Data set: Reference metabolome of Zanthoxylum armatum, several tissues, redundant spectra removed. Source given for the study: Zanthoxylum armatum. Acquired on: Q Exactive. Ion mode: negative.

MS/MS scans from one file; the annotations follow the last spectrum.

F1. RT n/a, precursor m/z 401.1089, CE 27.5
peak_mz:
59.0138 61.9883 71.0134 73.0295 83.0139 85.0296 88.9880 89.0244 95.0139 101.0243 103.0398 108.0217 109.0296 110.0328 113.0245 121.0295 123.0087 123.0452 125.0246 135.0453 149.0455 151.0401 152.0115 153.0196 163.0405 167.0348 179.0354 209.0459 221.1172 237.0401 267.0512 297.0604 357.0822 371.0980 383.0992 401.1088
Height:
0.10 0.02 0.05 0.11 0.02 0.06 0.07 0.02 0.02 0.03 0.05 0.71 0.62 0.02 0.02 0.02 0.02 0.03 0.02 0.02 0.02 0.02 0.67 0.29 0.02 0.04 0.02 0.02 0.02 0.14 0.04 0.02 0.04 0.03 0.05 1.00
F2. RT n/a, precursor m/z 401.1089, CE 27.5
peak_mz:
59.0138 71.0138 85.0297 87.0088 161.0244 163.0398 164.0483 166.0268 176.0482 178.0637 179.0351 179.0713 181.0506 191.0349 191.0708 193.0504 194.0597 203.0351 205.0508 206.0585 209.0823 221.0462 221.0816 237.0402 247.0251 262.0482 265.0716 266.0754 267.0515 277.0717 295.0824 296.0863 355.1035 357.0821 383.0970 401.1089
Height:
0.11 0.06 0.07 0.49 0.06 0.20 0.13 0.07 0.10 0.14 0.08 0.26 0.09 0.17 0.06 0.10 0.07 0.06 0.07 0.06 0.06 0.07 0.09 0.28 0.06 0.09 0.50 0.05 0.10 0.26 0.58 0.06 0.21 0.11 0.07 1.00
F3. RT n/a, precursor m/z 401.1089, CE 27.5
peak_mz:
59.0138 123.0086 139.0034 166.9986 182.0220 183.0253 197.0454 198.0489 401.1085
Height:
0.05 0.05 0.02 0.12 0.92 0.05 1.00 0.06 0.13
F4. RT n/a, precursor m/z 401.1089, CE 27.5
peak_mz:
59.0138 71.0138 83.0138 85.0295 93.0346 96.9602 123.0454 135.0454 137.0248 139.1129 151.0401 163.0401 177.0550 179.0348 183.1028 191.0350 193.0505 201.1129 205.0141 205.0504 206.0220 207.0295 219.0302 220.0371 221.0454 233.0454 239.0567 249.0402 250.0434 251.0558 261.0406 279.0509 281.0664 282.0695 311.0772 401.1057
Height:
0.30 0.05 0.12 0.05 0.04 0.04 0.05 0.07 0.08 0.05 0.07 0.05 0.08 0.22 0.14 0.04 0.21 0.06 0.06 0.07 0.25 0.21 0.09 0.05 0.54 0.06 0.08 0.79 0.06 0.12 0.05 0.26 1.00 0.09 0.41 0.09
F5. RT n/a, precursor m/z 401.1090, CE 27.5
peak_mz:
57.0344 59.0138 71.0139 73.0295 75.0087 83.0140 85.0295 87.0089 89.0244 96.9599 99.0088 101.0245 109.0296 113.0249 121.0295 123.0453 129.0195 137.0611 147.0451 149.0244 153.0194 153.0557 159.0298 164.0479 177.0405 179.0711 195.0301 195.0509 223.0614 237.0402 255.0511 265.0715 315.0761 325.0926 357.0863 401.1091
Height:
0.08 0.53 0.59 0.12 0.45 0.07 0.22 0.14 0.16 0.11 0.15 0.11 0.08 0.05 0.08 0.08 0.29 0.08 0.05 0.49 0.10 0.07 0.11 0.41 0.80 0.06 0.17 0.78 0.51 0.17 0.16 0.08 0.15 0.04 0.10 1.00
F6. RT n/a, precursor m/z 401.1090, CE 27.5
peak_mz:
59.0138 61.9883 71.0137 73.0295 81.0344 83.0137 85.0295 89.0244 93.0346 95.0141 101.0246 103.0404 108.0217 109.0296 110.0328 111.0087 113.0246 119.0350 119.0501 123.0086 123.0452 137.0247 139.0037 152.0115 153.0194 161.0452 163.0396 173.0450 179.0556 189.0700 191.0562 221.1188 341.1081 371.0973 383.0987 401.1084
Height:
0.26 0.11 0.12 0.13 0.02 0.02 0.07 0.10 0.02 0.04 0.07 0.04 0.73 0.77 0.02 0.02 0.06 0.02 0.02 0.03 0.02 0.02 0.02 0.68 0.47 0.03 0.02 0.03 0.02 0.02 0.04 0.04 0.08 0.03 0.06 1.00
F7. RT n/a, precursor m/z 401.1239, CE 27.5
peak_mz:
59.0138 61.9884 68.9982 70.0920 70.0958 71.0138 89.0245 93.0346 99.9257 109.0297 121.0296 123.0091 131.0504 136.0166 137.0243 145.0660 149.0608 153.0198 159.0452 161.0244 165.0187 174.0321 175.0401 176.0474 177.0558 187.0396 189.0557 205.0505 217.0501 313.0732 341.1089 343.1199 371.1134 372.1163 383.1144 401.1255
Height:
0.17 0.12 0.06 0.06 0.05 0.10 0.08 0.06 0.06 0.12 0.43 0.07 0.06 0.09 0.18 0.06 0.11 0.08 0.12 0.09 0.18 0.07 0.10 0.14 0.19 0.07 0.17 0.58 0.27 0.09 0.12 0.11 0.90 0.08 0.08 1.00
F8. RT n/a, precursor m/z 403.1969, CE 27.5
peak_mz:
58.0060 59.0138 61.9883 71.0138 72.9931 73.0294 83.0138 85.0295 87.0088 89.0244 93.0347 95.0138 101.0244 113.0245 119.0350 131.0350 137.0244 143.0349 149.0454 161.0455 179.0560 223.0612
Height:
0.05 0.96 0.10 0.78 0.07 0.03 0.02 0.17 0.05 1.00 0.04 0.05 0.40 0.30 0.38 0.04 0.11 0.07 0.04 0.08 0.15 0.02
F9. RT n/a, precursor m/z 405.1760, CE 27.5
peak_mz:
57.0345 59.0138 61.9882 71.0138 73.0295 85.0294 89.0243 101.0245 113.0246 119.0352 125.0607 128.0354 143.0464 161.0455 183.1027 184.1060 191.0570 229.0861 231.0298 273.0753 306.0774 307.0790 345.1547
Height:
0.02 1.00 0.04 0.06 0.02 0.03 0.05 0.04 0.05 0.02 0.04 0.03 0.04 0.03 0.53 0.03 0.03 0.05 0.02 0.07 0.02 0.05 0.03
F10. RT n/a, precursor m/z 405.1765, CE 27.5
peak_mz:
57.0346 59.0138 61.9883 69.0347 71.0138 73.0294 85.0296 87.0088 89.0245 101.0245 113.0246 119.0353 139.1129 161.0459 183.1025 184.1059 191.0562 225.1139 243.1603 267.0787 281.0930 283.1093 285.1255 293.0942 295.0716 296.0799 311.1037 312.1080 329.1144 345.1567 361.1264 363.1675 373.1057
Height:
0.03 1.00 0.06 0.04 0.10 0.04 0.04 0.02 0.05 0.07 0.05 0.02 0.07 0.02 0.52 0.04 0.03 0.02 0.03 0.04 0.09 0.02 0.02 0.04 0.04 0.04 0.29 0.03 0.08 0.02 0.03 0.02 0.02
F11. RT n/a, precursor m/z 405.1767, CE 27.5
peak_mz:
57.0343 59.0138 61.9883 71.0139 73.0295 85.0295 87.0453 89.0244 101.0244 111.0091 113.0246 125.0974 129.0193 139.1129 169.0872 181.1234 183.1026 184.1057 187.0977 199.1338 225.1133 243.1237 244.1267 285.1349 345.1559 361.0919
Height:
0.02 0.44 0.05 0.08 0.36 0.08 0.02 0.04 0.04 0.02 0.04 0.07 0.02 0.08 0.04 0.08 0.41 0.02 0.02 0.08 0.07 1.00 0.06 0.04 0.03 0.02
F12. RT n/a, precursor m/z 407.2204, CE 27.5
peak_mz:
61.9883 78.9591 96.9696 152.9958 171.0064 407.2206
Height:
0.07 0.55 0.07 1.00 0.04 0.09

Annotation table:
F1 (401.1089): The ion is C17H21O11-. Class: Organooxygen compounds.
Annotated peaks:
  59.0138 C2H3O2-
  71.0134 C3H3O2-
  73.0295 C3H5O2-
  85.0296 C4H5O2-
  88.9880 C2HO4-
  101.0243 C4H5O3-
  103.0398 C4H7O3-
  108.0217 C6H4O2-•
  109.0296 C6H5O2-
  123.0452 C7H7O2-
  152.0115 C7H4O4-•
  153.0196 C7H5O4-
  167.0348 C8H7O4-
  237.0401 C11H9O6- (loss of C6H12O5)
  267.0512 C12H11O7- (loss of C5H10O4)
  383.0992 C17H19O10- (loss of H2O)
  401.1088 C17H21O11- (precursor)
F2 (401.1089): The ion is C17H21O11-.
Annotated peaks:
  59.0138 C2H3O2-
  71.0138 C3H3O2-
  85.0297 C4H5O2-
  87.0088 C3H3O3-
  161.0244 C9H5O3-
  163.0398 C9H7O3-
  164.0483 C9H8O3-•
  166.0268 C8H6O4-•
  176.0482 C10H8O3-•
  178.0637 C10H10O3-•
  179.0351 C9H7O4-
  179.0713 C10H11O3-
  181.0506 C9H9O4-
  191.0349 C10H7O4-
  193.0504 C10H9O4-
  194.0597 C10H10O4-•
  203.0351 C11H7O4- (loss of C6H14O7)
  205.0508 C11H9O4- (loss of C6H12O7)
  206.0585 C11H10O4-•
  209.0823 C11H13O4- (loss of C6H8O7)
  221.0462 C11H9O5- (loss of C6H12O6)
  221.0816 C12H13O4- (loss of C5H8O7)
  237.0402 C11H9O6- (loss of C6H12O5)
  262.0482 C13H10O6-•
  265.0716 C13H13O6- (loss of C4H8O5)
  267.0515 C12H11O7- (loss of C5H10O4)
  277.0717 C14H13O6- (loss of C3H8O5)
  295.0824 C14H15O7- (loss of C3H6O4)
  355.1035 C16H19O9- (loss of CH2O2)
  401.1089 C17H21O11- (precursor)
F3 (401.1089): The ion is C17H21O11-. Class: Tannins.
Annotated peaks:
  59.0138 C2H3O2-
  182.0220 C8H6O5-•
  197.0454 C9H9O5-
  401.1085 C17H21O11- (precursor)
F4 (401.1089): The ion is C17H21O11-.
Annotated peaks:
  59.0138 C2H3O2-
  71.0138 C3H3O2-
  83.0138 C4H3O2-
  85.0295 C4H5O2-
  123.0454 C7H7O2-
  135.0454 C8H7O2-
  137.0248 C7H5O3-
  139.1129 C9H15O-
  151.0401 C8H7O3-
  163.0401 C9H7O3-
  179.0348 C9H7O4-
  183.1028 C10H15O3-
  193.0505 C10H9O4-
  201.1129 C10H17O4- (loss of C7H4O7)
  205.0504 C11H9O4- (loss of C6H12O7)
  206.0220 C10H6O5-•
  207.0295 C10H7O5- (loss of C7H14O6)
  219.0302 C11H7O5- (loss of C6H14O6)
  221.0454 C11H9O5- (loss of C6H12O6)
  233.0454 C12H9O5- (loss of C5H12O6)
  239.0567 C11H11O6- (loss of C6H10O5)
  249.0402 C12H9O6- (loss of C5H12O5)
  251.0558 C12H11O6- (loss of C5H10O5)
  279.0509 C13H11O7- (loss of C4H10O4)
  281.0664 C13H13O7- (loss of C4H8O4)
  311.0772 C14H15O8- (loss of C3H6O3)
  401.1057 C17H21O11- (precursor)
F5 (401.1090): The ion is C17H21O11-. Class: Organooxygen compounds.
Annotated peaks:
  57.0344 C3H5O-
  59.0138 C2H3O2-
  71.0139 C3H3O2-
  73.0295 C3H5O2-
  75.0087 C2H3O3-
  83.0140 C4H3O2-
  85.0295 C4H5O2-
  87.0089 C3H3O3-
  89.0244 C3H5O3-
  99.0088 C4H3O3-
  101.0245 C4H5O3-
  109.0296 C6H5O2-
  113.0249 C5H5O3-
  121.0295 C7H5O2-
  123.0453 C7H7O2-
  129.0195 C5H5O4-
  137.0611 C8H9O2-
  147.0451 C9H7O2-
  149.0244 C8H5O3-
  153.0194 C7H5O4-
  153.0557 C8H9O3-
  159.0298 C6H7O5-
  164.0479 C9H8O3-•
  177.0405 C6H9O6-
  179.0711 C10H11O3-
  195.0301 C9H7O5-
  195.0509 C6H11O7-
  223.0614 C11H11O5- (loss of C6H10O6)
  237.0402 C11H9O6- (loss of C6H12O5)
  255.0511 C11H11O7- (loss of C6H10O4)
  265.0715 C13H13O6- (loss of C4H8O5)
  401.1091 C17H21O11- (precursor)
F6 (401.1090): The ion is C17H21O11-. Class: Organooxygen compounds.
Annotated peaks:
  59.0138 C2H3O2-
  71.0137 C3H3O2-
  73.0295 C3H5O2-
  85.0295 C4H5O2-
  89.0244 C3H5O3-
  95.0141 C5H3O2-
  101.0246 C4H5O3-
  103.0404 C4H7O3-
  108.0217 C6H4O2-•
  109.0296 C6H5O2-
  113.0246 C5H5O3-
  152.0115 C7H4O4-•
  153.0194 C7H5O4-
  161.0452 C6H9O5-
  191.0562 C7H11O6-
  221.1188 C13H17O3- (loss of C4H4O8)
  383.0987 C17H19O10- (loss of H2O)
  401.1084 C17H21O11- (precursor)
F7 (401.1239): The ion is C21H21O8-.
Annotated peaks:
  59.0138 C2H3O2-
  68.9982 C3HO2-
  71.0138 C3H3O2-
  89.0245 C3H5O3-
  93.0346 C6H5O-
  109.0297 C6H5O2-
  121.0296 C7H5O2-
  131.0504 C9H7O-
  136.0166 C7H4O3-•
  137.0243 C7H5O3-
  145.0660 C10H9O-
  149.0608 C9H9O2-
  153.0198 C7H5O4-
  159.0452 C10H7O2-
  161.0244 C9H5O3-
  175.0401 C10H7O3-
  176.0474 C10H8O3-•
  177.0558 C10H9O3-
  187.0396 C11H7O3-
  189.0557 C11H9O3-
  205.0505 C11H9O4- (loss of C10H12O4)
  313.0732 C17H13O6- (loss of C4H8O2)
  343.1199 C19H19O6- (loss of C2H2O2)
  371.1134 C20H19O7- (loss of CH2O)
  383.1144 C21H19O7- (loss of H2O)
  401.1255 C21H21O8- (precursor)
F8 (403.1969): The ion is C19H31O9-.
Annotated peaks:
  59.0138 C2H3O2-
  71.0138 C3H3O2-
  72.9931 C2HO3-
  85.0295 C4H5O2-
  87.0088 C3H3O3-
  89.0244 C3H5O3-
  95.0138 C5H3O2-
  101.0244 C4H5O3-
  113.0245 C5H5O3-
  119.0350 C4H7O4-
  137.0244 C7H5O3-
  143.0349 C6H7O4-
  161.0455 C6H9O5-
  179.0560 C6H11O6-
F9 (405.1760): The ion is C18H29O10-.
Annotated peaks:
  59.0138 C2H3O2-
  71.0138 C3H3O2-
  89.0243 C3H5O3-
  101.0245 C4H5O3-
  113.0246 C5H5O3-
  125.0607 C7H9O2-
  183.1027 C10H15O3-
F10 (405.1765): The ion is C18H29O10-.
Annotated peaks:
  59.0138 C2H3O2-
  71.0138 C3H3O2-
  89.0245 C3H5O3-
  101.0245 C4H5O3-
  113.0246 C5H5O3-
  139.1129 C9H15O-
  183.1025 C10H15O3-
F11 (405.1767): The ion is C18H29O10-.
Annotated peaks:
  59.0138 C2H3O2-
  71.0139 C3H3O2-
  73.0295 C3H5O2-
  85.0295 C4H5O2-
  125.0974 C8H13O-
  139.1129 C9H15O-
  181.1234 C11H17O2-
  183.1026 C10H15O3-
  199.1338 C11H19O3-
  225.1133 C12H17O4- (loss of C6H12O6)
  243.1237 C12H19O5- (loss of C6H10O5)
  285.1349 C14H21O6- (loss of C4H8O4)
F12 (407.2204): Lipid LPA 16:1 (C19H37O7P, [M-H]-); chains and positions are not fixed.
Annotated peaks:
  78.9591 O3P-
  96.9696 H2O4P-
  152.9958 C3H6O5P-
  407.2206 C19H36O7P- (precursor)
